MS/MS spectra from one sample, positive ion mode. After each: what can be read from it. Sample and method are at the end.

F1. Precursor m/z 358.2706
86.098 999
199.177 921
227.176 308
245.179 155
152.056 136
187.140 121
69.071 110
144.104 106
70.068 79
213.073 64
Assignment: Unassigned. Observed at 754 s.

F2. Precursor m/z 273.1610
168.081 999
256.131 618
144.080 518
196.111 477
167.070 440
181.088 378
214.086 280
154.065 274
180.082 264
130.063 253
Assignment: C16H21N2O2+; most likely C16H20N2O2 as [M+H]+. No structure assigned. Observed at 741 s.
Candidates for C16H20N2O2 [M+H]+, with the chance of each: CC(C)CC1NC(C(=O)O)Cc2c1[nH]c1ccccc21, p=0.16; CCCCC1NC(C(=O)O)Cc2c1[nH]c1ccccc21, p=0.06; CC(C)=CCc1[nH]c2ccccc2c1CC(N)C(=O)O, p=0.04; none of these, p=0.74
Peak assignments: 144.080: C10H10N+; 154.065: C11H8N+; 168.081: C12H10N+; 180.082: C13H10N+ (C3H11NO2 lost); 196.111: C14H14N+ (C2H7NO2 lost); 214.086: C13H12NO2+ (C3H9N lost)

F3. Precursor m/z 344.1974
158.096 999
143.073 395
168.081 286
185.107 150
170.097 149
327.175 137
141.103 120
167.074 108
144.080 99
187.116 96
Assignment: C19H26N3O3+; most likely C19H25N3O3 as [M+H]+. No structure assigned. Observed at 776 s.
Candidates for C19H25N3O3 [M+H]+, with the chance of each: CC(C)CC(NC(=O)C1Cc2c([nH]c3ccccc23)C(C)N1)C(=O)O (in silico), p=0.08; CCC(C)C(NC(=O)C1Cc2c([nH]c3ccccc23)C(C)N1)C(=O)O (in silico), p=0.05; none of these, p=0.87
Peak assignments: 141.103: C7H13N2O+; 143.073: C10H9N+•; 144.080: C10H10N+; 158.096: C11H12N+; 167.074: C12H9N+•; 168.081: C12H10N+; 170.097: C12H12N+; 185.107: C12H13N2+

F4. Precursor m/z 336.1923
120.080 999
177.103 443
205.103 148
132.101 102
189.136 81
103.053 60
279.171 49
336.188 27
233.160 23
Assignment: C17H26N3O4+; most likely C17H25N3O4 as [M+H]+. No structure assigned. Observed at 732 s.
Candidates for C17H25N3O4 [M+H]+, with the chance of each: Gly-Phe-Leu, CC(C)CC(NC(=O)C(Cc1ccccc1)NC(=O)CN)C(=O)O, p=0.20; Gly-Phe-Ile, CCC(C)C(NC(=O)C(Cc1ccccc1)NC(=O)CN)C(=O)O, p=0.06; Phe-Gly-Leu, CC(C)CC(NC(=O)CNC(=O)C(N)Cc1ccccc1)C(=O)O, p=0.03; none of these, p=0.71
Peak assignments: 103.053: C8H7+; 120.080: C8H10N+; 132.101: C6H14NO2+; 177.103: C10H13N2O+; 205.103: C16H13+; 279.171: C15H23N2O3+ (C2H3NO lost)

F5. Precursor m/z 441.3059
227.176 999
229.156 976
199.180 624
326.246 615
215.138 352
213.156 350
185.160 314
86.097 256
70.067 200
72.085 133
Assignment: C22H41N4O5+; most likely C22H40N4O5 as [M+H]+. No structure assigned. Observed at 761 s.
Peak assignments: 86.097: C5H12N+; 199.180: C11H23N2O+; 215.138: C10H19N2O3+; 227.176: C12H23N2O2+; 229.156: C11H21N2O3+

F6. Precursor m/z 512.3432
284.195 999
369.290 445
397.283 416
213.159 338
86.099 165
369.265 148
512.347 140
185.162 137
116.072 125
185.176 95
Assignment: C25H46N5O6+; most likely C25H45N5O6 as [M+H]+. No structure assigned. Class: Polypeptides. Observed at 775 s.
Candidates for C25H45N5O6 [M+H]+, with the chance of each: CCC(C)C(NC(=O)C(C)NC(=O)C(NC(=O)C(N)CC(C)C)C(C)C)C(=O)N1CCCC1C(=O)O (in silico), p=0.07; CCC(C)C(N)C(=O)NC(C(=O)NC(C)C(=O)NC(C(=O)N1CCCC1C(=O)O)C(C)CC)C(C)C (in silico), p=0.04; none of these, p=0.89
Peak assignments: 185.176: C9H21N4+; 284.195: C9H26N5O5+; 369.290: C24H37N2O+; 397.283: C20H37N4O4+; 512.347: precursor

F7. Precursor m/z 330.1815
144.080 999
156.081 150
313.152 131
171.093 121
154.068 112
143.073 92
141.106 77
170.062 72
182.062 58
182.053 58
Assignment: C18H24N3O3+; most likely C18H23N3O3 as [M+H]+. No structure assigned. Class: Carboxylic acids and derivatives. Observed at 756 s.
Candidates for C18H23N3O3 [M+H]+, with the chance of each: CC(C)CC(NC(=O)C1Cc2c([nH]c3ccccc23)CN1)C(=O)O (in silico), p=0.10; CCC(C)C(NC(=O)C1Cc2c([nH]c3ccccc23)CN1)C(=O)O (in silico), p=0.03; none of these, p=0.87
Peak assignments: 144.080: C10H10N+; 156.081: C11H10N+; 171.093: C11H11N2+

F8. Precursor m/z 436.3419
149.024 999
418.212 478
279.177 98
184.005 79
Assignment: Composition C26H46NO4+; not identified further. Class: Benzene and substituted derivatives. Observed at 750 s.
Peak assignments: 149.024: C8H5O3+

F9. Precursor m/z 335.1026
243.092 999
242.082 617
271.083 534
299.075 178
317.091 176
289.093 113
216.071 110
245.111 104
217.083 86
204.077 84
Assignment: C19H15N2O4+; most likely C19H14N2O4 as [M+H]+. No structure assigned. Observed at 777 s.
Peak assignments: 242.082: C14H12NO3+ (C5H3NO lost); 243.092: C17H11N2+ (C2H4O4 lost); 271.083: C15H13NO4+•; 317.091: C19H13N2O3+ (H2O lost)

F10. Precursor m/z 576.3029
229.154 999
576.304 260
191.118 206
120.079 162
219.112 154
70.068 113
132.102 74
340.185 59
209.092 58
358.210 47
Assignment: C28H42N5O8+; most likely C28H41N5O8 as [M+H]+. No structure assigned. Class: Polypeptides. Observed at 770 s.
Peak assignments: 132.102: C6H14NO2+; 191.118: C11H15N2O+; 209.092: C10H13N2O3+; 219.112: C12H15N2O2+; 358.210: C15H28N5O5+; 576.304: precursor

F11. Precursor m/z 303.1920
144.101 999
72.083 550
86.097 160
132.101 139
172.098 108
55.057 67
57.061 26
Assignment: C14H27N2O5+; most likely C14H26N2O5 as [M+H]+. No structure assigned. Class: Carboxylic acids and derivatives. Observed at 750 s.
Peak assignments: 86.097: C5H12N+; 132.101: C6H14NO2+; 144.101: C7H14NO2+; 172.098: C8H14NO3+

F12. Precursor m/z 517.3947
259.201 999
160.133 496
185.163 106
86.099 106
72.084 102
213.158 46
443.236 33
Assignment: Composition C26H53N4O6+; not identified further. Class: Carboxylic acids and derivatives. Observed at 795 s.
Peak assignments: 160.133: C8H18NO2+; 259.201: C13H27N2O3+

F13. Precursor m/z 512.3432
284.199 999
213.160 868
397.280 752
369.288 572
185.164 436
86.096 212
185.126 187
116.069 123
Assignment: C25H46N5O6+; most likely C25H45N5O6 as [M+H]+. No structure assigned. Class: Polypeptides. Observed at 777 s.
Candidates for C25H45N5O6 [M+H]+, with the chance of each: CCC(C)C(NC(=O)C(C)NC(=O)C(NC(=O)C(N)CC(C)C)C(C)C)C(=O)N1CCCC1C(=O)O (in silico), p=0.07; CCC(C)C(N)C(=O)NC(C(=O)NC(C)C(=O)NC(C(=O)N1CCCC1C(=O)O)C(C)CC)C(C)C (in silico), p=0.04; none of these, p=0.89
Peak assignments: 86.096: C5H12N+; 213.160: C11H21N2O2+; 369.288: C19H37N4O3+; 397.280: C20H37N4O4+

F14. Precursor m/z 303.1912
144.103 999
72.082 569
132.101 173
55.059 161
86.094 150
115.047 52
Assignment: C14H27N2O5+; most likely C14H26N2O5 as [M+H]+. No structure assigned. Class: Carboxylic acids and derivatives. Observed at 753 s.
Peak assignments: 72.082: C4H10N+; 144.103: C7H14NO2+

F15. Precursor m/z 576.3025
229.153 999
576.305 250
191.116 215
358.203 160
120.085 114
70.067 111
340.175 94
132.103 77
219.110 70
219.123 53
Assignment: C28H42N5O8+; most likely C28H41N5O8 as [M+H]+. No structure assigned. Class: Polypeptides. Observed at 773 s.
Peak assignments: 132.103: C6H14NO2+; 358.203: C21H28NO4+; 576.305: precursor

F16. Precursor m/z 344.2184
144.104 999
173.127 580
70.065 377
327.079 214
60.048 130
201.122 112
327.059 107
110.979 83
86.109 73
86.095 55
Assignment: No annotation. Observed at 769 s.

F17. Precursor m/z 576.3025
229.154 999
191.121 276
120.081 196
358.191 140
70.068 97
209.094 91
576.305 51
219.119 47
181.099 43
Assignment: C28H42N5O8+; most likely C28H41N5O8 as [M+H]+. No structure assigned. Class: Polypeptides. Observed at 774 s.
Peak assignments: 120.081: C8H10N+; 209.094: C10H13N2O3+; 229.154: C11H21N2O3+; 576.305: precursor

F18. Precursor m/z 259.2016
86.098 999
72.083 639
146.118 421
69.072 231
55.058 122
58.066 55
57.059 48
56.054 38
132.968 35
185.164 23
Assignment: C13H27N2O3+; most likely C13H26N2O3 as [M+H]+. No structure assigned. Class: Carboxylic acids and derivatives. Observed at 765 s.
Candidates for C13H26N2O3 [M+H]+, with the chance of each: CCOC(=O)C(NC(=O)C(N)C(C)CC)C(C)C (in silico), p=0.17; none of these, p=0.83
Peak assignments: 58.066: C3H8N+; 86.098: C5H12N+; 146.118: C7H16NO2+

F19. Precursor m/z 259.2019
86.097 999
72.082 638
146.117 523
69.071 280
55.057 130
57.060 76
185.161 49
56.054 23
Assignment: C13H27N2O3+; most likely C13H26N2O3 as [M+H]+. No structure assigned. Class: Carboxylic acids and derivatives. Observed at 766 s.
Candidates for C13H26N2O3 [M+H]+, with the chance of each: CCOC(=O)C(NC(=O)C(N)C(C)CC)C(C)C (in silico), p=0.17; none of these, p=0.83
Peak assignments: 69.071: C5H9+; 86.097: C5H12N+; 146.117: C7H16NO2+

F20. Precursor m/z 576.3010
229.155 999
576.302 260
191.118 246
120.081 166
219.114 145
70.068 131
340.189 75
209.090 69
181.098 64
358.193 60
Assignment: C28H42N5O8+; most likely C28H41N5O8 as [M+H]+. No structure assigned. Class: Polypeptides. Observed at 771 s.
Peak assignments: 120.081: C8H10N+; 181.098: C9H13N2O2+; 191.118: C11H15N2O+; 219.114: C12H15N2O2+; 229.155: C11H21N2O3+; 358.193: C11H28N5O8+; 576.302: precursor

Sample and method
Source given for the study: vinegar
Acquired on: Agilent 5977B,  TripleTOF5600
Material: commercial vinegar
Dataset: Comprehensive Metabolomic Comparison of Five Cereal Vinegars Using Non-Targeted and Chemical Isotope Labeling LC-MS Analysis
